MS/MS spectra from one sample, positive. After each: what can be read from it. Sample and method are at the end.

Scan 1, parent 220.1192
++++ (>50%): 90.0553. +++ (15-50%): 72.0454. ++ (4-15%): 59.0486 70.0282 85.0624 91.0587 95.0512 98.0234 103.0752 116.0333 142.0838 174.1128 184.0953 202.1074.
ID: pantothenic acid, C9H17NO5, [M+H]+, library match (level 2). SMILES CC(C)(CO)C(O)C(=O)NCCC(=O)O. Retention 6.5 min.
Peak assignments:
  202.1074: C9H16NO4+ loss of H2O
  174.1128: C8H16NO3+ loss of CH2O2
  116.0333: C4H6NO3+ (*C(=O)NCCC(=O)O)
  103.0752: C5H11O2+ (*C(O)C(C)(C)CO)
  98.0234: C4H4NO2+
  90.0553: C3H8NO2+
  70.0282: C3H4NO+
  59.0486: C3H7O+

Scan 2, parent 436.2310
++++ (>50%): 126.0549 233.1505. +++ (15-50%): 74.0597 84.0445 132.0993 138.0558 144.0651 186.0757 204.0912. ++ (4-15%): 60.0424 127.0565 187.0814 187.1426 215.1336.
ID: C18H34N3O9+; most likely C18H33N3O9 as [M+H]+. No structure assigned. Estimated probability 0.96. Retention 6.6 min.
Peak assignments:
  233.1505: C10H21N2O4+
  186.0757: C8H12NO4+
  144.0651: C6H10NO3+
  138.0558: C7H8NO2+
  126.0549: C6H8NO2+
  84.0445: C4H6NO+
  74.0597: C3H8NO+
Possible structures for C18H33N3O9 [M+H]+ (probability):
  CC(=O)NC1C(OC(C)C(N)C(=O)NC(CC(C)C)C(=O)O)OC(CO)C(O)C1O (in silico): 10%
  CCC(C)C(NC(=O)C(N)C(C)OC1OC(CO)C(O)C(O)C1NC(C)=O)C(=O)O (in silico): 6%
  other: 84%

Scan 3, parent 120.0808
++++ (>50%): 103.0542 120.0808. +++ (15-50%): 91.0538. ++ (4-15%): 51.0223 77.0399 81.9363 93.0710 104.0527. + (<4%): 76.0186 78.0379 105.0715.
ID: Composition C8H10N+; not identified further. Estimated probability 1.00. Retention 6.6 min.
Peak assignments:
  120.0808: C8H10N+ (precursor)
  103.0542: C8H7+ loss of NH3
  91.0538: C7H7+ loss of CH3N
  51.0223: C4H3+ loss of C4H7N

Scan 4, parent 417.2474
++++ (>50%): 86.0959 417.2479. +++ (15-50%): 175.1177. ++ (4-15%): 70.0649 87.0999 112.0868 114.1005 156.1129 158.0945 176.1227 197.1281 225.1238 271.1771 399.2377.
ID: C17H33N6O6+; most likely C17H32N6O6 as [M+H]+. No structure assigned. Likely class: Polypeptides. Estimated probability 0.92. Retention 6.9 min.
Peak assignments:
  417.2479: C17H33N6O6+ (precursor)
  271.1771: C12H23N4O3+
  225.1238: C11H17N2O3+
  197.1281: C10H17N2O2+
  156.1129: C7H14N3O+
  112.0868: C5H10N3+
  86.0959: C5H12N+
  70.0649: C4H8N+

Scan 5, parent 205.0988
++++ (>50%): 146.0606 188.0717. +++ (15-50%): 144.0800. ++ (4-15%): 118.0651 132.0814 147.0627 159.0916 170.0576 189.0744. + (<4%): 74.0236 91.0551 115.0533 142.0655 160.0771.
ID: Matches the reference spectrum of Tryptophan. Formula C11H12N2O2, ion [M+H]+, structure NC(Cc1c[nH]c2ccccc12)C(=O)O. A positional isomer or stereoisomer could give the same spectrum. Retention 7.2 min.
Peak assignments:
  159.0916: C10H11N2+ tryptophan immonium
  146.0606: C9H8NO+ loss of C2H5NO
  144.0800: C10H10N+ loss of CH3NO2
  142.0655: C10H8N+ loss of CH5NO2
  132.0814: C9H10N+ (*Cc1c[nH]c2ccccc12)
  118.0651: C8H8N+ (*c1c[nH]c2ccccc12)
  115.0533: C9H7+ loss of C2H6N2O2
  91.0551: C7H7+
  74.0236: C2H4NO2+

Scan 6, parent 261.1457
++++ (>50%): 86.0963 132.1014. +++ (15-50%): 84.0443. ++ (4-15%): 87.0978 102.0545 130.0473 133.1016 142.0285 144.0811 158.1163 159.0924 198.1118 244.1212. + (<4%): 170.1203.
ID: Level 3: C11H20N2O5 | [M+H]+ | gamma-Glutamylleucine or isomer | CC(C)CC(NC(=O)CCC(N)C(=O)O)C(=O)O. Retention 7.4 min.
Peak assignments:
  198.1118: C10H16NO3+ loss of CH5NO2
  132.1014: C6H14NO2+
  102.0545: C4H8NO2+
  86.0963: C5H12N+
  84.0443: C4H6NO+

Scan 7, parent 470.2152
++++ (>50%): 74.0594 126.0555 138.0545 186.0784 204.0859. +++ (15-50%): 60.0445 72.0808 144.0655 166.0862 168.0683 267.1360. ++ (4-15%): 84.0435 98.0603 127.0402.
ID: C21H32N3O9+; most likely C21H31N3O9 as [M+H]+. No structure assigned. Estimated probability 0.98. Retention 7.4 min.
Peak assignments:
  204.0859: C8H14NO5+
  186.0784: C11H10N2O+•
  168.0683: C11H8N2+•
  166.0862: C9H12NO2+
  144.0655: C6H10NO3+
  138.0545: C7H8NO2+
  126.0555: C6H8NO2+
  98.0603: C5H8NO+
  84.0435: C4H6NO+
  74.0594: C3H8NO+
  72.0808: C4H10N+
  60.0445: C2H6NO+
Possible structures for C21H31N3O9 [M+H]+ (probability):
  CC(=O)NC1C(OC(C)C(N)C(=O)NC(Cc2ccccc2)C(=O)O)OC(CO)C(O)C1O (in silico): 22%
  other: 78%

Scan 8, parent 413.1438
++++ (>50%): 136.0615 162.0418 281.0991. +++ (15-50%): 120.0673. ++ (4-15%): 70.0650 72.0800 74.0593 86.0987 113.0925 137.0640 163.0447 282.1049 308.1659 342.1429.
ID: C15H20N6O8, [M+H]+: N6-Threonylcarbamoyladenosine or an isomer (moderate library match). CC(O)C(NC(=O)Nc1ncnc2c1ncn2C1OC(CO)C(O)C1O)C(=O)O. Retention 7.6 min.
Peak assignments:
  281.0991: C10H13N6O4+
  162.0418: C6H4N5O+
  136.0615: C5H6N5+
  120.0673: C7H8N2+•
  74.0593: C3H8NO+

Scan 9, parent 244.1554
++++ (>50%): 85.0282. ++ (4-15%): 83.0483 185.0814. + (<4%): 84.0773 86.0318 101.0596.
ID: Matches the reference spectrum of CAR 5:1: C12H22NO4, ion [M]+. Retention 7.6 min.
Peak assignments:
  185.0814: C9H13O4+ loss of C3H9N
  101.0596: C5H9O2+
  85.0282: C4H5O2+
  83.0483: C5H7O+

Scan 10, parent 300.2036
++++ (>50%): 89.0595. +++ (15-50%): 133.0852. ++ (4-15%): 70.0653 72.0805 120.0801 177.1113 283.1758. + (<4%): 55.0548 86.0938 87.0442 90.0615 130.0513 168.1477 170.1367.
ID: Hexaethylene glycol, OCCOCCOCCOCCOCCOCCO; C12H26O7, [M+NH4]+. No standard was run. Estimated probability 0.90. Retention 7.7 min.
Peak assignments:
  283.1758: C12H27O7+ loss of NH3
  133.0852: C6H13O3+ (*CCOCCOCCO)
  89.0595: C4H9O2+ (*CCOCCO)
Possible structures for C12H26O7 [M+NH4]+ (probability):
  Hexaethylene glycol, OCCOCCOCCOCCOCCOCCO: 90%
  other: 10%

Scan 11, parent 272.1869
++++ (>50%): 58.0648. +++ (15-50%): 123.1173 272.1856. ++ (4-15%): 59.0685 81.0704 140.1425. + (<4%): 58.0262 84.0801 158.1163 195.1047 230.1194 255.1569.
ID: C14H26NO4+; most likely C14H25NO4 as [M+H]+. No structure assigned. Estimated probability 0.96. Retention 8.4 min.
Peak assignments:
  272.1856: C14H26NO4+ (precursor)
  140.1425: C9H18N+
  123.1173: C9H15+
  81.0704: C6H9+
  58.0648: C3H8N+
Possible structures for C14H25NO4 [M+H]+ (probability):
  COC(=O)CCC(=O)OC1CC(C)(C)NC(C)(C)C1: 25%
  CC1(C)CC(OC(=O)CCCC(=O)O)CC(C)(C)N1: 23%
  CC(CC(=O)OC1CC(C)(C)NC(C)(C)C1)C(=O)O: 4%
  other: 48%

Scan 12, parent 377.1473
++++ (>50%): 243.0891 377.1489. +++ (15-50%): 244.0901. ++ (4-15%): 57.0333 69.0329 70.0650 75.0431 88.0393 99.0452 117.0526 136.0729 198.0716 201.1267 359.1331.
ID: Formula C17H20N4O6, ion [M+H]+. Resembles Riboflavin ([nH]1c(=O)nc2n(CC(O)C(O)C(O)CO)c3cc(C)c(C)cc3nc-2c1=O) but not peak for peak; possibly an isomer. Retention 8.5 min.
Peak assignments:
  377.1489: C17H21N4O6+ (precursor)
  359.1331: C17H19N4O5+ loss of H2O
  243.0891: C14H13NO3+•
  75.0431: C3H7O2+
  69.0329: C4H5O+
  57.0333: C3H5O+

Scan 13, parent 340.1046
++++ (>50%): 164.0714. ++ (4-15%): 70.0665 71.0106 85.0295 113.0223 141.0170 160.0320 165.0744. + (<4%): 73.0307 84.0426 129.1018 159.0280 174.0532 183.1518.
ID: Not annotated. Retention 8.6 min.

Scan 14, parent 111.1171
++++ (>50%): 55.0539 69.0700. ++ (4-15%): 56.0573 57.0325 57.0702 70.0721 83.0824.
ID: Composition C8H15+; not identified further. Estimated probability 1.00. Retention 8.7 min.
Peak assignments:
  69.0700: C5H9+ loss of C3H6
  57.0702: C4H9+ loss of C4H6
  55.0539: C4H7+ loss of C4H8

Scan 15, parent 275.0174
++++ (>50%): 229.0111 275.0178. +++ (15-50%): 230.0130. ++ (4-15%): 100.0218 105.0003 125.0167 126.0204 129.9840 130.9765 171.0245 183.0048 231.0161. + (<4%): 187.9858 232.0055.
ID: Unassigned. Retention 8.9 min.

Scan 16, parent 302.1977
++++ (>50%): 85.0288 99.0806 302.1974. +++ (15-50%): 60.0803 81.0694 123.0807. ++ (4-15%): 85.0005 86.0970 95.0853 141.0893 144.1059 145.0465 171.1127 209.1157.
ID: Lipid: CAR 8:1;O (C15H27NO5, [M+H]+). Only the carbons, unsaturation and extra oxygens of the chain are known. Retention 9.0 min.
Peak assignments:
  302.1974: C15H28NO5+ (precursor)
  123.0807: C8H11O+
  99.0806: C6H11O+
  95.0853: C7H11+
  86.0970: C5H12N+
  85.0288: C4H5O2+
  81.0694: C6H9+
  60.0803: C3H10N+

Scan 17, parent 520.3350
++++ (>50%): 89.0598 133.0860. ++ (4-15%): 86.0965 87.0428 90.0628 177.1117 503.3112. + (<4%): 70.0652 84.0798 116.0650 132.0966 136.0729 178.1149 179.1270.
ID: C22H46O12, [M+NH4]+: undecaethylene glycol or an isomer (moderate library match). C(COCCOCCOCCOCCOCCOCCOCCOCCOCCO)OCCO. Retention 9.1 min.
Peak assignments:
  177.1117: C8H17O4+
  133.0860: C6H13O3+
  89.0598: C4H9O2+

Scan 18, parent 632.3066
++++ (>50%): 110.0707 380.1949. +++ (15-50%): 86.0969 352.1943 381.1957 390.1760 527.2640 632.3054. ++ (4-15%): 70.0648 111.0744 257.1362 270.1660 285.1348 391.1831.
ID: C29H42N7O9+; most likely C29H41N7O9 as [M+H]+. No structure assigned. Estimated probability 0.96. Retention 9.2 min.
Peak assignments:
  632.3054: C29H42N7O9+ (precursor)
  391.1831: C15H27N4O8+
  352.1943: C11H26N7O6+
  285.1348: C15H17N4O2+
  257.1362: C9H17N6O3+
  110.0707: C5H8N3+
  86.0969: C5H12N+
  70.0648: C4H8N+

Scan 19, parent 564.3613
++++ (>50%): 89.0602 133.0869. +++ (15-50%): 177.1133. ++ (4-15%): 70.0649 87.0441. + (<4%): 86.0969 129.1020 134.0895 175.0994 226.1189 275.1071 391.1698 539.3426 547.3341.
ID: dodecaethylene glycol, OCCOCCOCCOCCOCCOCCOCCOCCOCCOCCOCCOCCO; C24H50O13, [M+NH4]+. No standard was run. Estimated probability 0.95. Retention 9.4 min.
Peak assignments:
  89.0602: C4H9O2+ (*CCOCCO)
  87.0441: C4H7O2+
Possible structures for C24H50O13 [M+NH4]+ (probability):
  dodecaethylene glycol, OCCOCCOCCOCCOCCOCCOCCOCCOCCOCCOCCOCCO: 95%
  other: 5%

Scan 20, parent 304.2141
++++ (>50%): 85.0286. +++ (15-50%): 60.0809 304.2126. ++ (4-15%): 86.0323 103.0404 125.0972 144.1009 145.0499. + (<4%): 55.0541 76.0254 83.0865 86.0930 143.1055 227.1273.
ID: Lipid: CAR 8:0;O (C15H29NO5, [M+H]+). The places of the oxygens and of any double bond are not determined. Retention 9.7 min.
Peak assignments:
  304.2126: C15H30NO5+ (precursor)
  145.0499: C6H9O4+
  144.1009: C7H14NO2+
  85.0286: C4H5O2+
  60.0809: C3H10N+

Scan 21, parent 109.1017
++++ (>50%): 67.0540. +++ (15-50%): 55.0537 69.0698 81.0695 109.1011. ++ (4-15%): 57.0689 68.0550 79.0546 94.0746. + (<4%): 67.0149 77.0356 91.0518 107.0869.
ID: Composition C8H13+; not identified further. Estimated probability 1.00. Retention 9.9 min.
Peak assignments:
  109.1011: C8H13+ (precursor)
  81.0695: C6H9+ loss of C2H4
  79.0546: C6H7+ loss of C2H6
  69.0698: C5H9+ loss of C3H4
  67.0540: C5H7+ loss of C3H6
  57.0689: C4H9+ loss of C4H4
  55.0537: C4H7+ loss of C4H6

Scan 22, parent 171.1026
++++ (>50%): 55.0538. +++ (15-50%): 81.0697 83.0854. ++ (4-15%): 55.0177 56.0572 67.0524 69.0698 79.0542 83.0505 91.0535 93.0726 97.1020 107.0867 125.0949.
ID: C9H15O3+; most likely C9H14O3 as [M+H]+. No structure assigned. Likely class: Lactones. Estimated probability 0.75. Retention 10.5 min.
Peak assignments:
  97.1020: C7H13+ loss of C2H2O3
  91.0535: C7H7+ loss of C2H8O3
  83.0854: C6H11+ loss of C3H4O3
  81.0697: C6H9+ loss of C3H6O3
  79.0542: C6H7+ loss of C3H8O3
  69.0698: C5H9+
  55.0538: C4H7+
  55.0177: C3H3O+

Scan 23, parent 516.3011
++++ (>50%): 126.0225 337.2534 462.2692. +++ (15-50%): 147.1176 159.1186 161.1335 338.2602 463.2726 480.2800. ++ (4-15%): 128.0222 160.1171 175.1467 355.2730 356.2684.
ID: C26H46NO7S+; most likely C26H45NO7S as [M+H]+. No structure assigned. Estimated probability 0.76. Retention 11.2 min.
Peak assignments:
  480.2800: C26H42NO5S+ loss of 2 H2O
  462.2692: C26H40NO4S+ loss of 3 H2O
  338.2602: C24H34O+•
  337.2534: C24H33O+
  147.1176: C11H15+
  126.0225: C2H8NO3S+
Possible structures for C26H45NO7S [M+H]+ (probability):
  taurohyocholic acid, CC(CCC(=O)NCCS(=O)(=O)O)C1CCC2C3C(O)C(O)C4CC(O)CCC4(C)C3CCC12C: 24%
  CC(CCC(=O)NCCS(=O)(=O)O)C1CCC2C3(O)CCC4CC(O)CCC4(C)C3CC(O)C12C: 4%
  other: 72%

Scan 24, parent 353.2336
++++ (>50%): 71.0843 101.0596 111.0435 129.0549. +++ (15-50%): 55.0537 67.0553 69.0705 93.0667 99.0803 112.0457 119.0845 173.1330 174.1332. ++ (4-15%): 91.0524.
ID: Composition C20H33O5+; not identified further. Estimated probability 1.00. Retention 11.8 min.
Peak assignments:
  173.1330: C13H17+
  129.0549: C6H9O3+
  119.0845: C9H11+
  111.0435: C6H7O2+
  101.0596: C5H9O2+
  99.0803: C6H11O+
  69.0705: C5H9+
  55.0537: C4H7+
Possible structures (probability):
  6-keto-PGF1a, CCCCCC(O)C=CC1C(O)CC(O)C1CC(=O)CCCCC(=O)O as [M+H-H2O]+: 15%
  CCCCCC(O)C=CC1C(O)CC2OC(CCCCC(=O)O)=CC21 as [M+H]+: 5%
  other: 80%

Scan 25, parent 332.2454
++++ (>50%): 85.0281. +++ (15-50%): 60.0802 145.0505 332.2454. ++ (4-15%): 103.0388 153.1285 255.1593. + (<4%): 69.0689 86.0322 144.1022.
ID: Level 3: CAR 10:0;O | C17H33NO5 | [M+H]+. Retention 11.8 min.
Peak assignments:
  332.2454: C17H34NO5+ (precursor)
  255.1593: C14H23O4+ loss of C3H11NO
  103.0388: C4H7O3+
  85.0281: C4H5O2+
  60.0802: C3H10N+

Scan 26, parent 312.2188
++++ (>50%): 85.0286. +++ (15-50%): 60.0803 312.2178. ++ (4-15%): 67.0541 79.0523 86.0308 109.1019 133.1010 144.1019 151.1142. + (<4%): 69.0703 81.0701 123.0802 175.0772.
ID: [M+H]+ of CAR 10:2, C17H29NO4 (rule-based lipid annotation). Retention 12.2 min.
Peak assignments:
  312.2178: C17H30NO4+ (precursor)
  144.1019: C7H14NO2+
  133.1010: C10H13+
  109.1019: C8H13+
  85.0286: C4H5O2+
  67.0541: C5H7+
  60.0803: C3H10N+

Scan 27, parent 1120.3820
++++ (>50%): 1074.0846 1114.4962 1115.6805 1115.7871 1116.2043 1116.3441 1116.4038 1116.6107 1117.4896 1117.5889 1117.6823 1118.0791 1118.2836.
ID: Unassigned. Retention 13.1 min.

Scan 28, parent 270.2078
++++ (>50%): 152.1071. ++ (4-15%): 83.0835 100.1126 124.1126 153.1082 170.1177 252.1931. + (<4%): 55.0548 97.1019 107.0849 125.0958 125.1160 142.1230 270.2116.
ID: C15H28NO3+; most likely C15H27NO3 as [M+H]+. No structure assigned. Estimated probability 0.94. Retention 13.2 min.
Peak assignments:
  170.1177: C9H16NO2+
  152.1071: C9H14NO+
  124.1126: C8H14N+
  100.1126: C6H14N+

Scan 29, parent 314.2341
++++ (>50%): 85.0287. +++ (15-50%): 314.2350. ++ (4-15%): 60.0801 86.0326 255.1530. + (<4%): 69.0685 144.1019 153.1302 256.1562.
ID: Composition C17H32NO4+; not identified further. Estimated probability 1.00. Retention 13.3 min.
Peak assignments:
  314.2350: C17H32NO4+ (precursor)
  85.0287: C4H5O2+
  60.0801: C3H10N+

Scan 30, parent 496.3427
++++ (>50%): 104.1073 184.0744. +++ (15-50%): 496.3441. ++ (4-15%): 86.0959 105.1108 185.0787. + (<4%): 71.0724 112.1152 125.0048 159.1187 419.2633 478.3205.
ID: Lipid: LPC 16:0 (C24H50NO7P, [M+H]+). Retention 13.4 min.
Peak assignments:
  496.3441: C24H51NO7P+ (precursor)
  104.1073: C5H14NO+
  86.0959: C5H12N+

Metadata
Species: Homo sapiens
Mass spectrometer: 6545 Q-TOF LC/MS
Preparation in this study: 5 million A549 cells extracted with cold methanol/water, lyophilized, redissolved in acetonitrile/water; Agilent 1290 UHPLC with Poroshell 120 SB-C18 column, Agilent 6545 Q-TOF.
Material: lung cancer cell lysate
Strain: A549
Data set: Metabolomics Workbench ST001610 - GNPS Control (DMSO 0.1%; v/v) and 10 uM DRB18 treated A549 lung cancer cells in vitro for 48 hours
